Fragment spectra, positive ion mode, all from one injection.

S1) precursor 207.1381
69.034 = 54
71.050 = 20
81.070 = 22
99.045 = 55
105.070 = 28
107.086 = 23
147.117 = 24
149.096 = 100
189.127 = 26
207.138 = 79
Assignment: The ion is C13H19O2+. RT = 2.3 min

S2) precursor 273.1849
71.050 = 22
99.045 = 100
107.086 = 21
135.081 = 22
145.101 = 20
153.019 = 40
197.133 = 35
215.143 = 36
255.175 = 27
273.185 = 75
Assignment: The ion is C18H25O2+. RT = 2.4 min

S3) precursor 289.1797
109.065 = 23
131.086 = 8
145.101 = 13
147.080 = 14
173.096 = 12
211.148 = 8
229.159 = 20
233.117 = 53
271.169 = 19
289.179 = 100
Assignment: The ion is C18H25O3+. RT = 2.3 min

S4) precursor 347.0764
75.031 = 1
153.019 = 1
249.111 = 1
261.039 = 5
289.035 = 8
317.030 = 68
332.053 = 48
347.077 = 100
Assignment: C17H15O8+; most likely C17H14O8 as [M+H]+. No structure assigned. Class: Flavonoids. RT = 2.3 min

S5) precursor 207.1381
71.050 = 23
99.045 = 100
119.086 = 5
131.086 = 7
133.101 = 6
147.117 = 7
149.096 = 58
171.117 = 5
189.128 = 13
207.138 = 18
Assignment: The ion is C13H19O2+. RT = 2.2 min

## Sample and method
Organism: Plumbago aphylla
Instrument: Q Exactive
Sample metadata: method: Q Exactive, reverse phase C18, ESI positive; material: leaves; extract: ethyl acetate (100%)
Dataset: sdiv ecometabolomics toydataset
Keywords: ecometabolomics
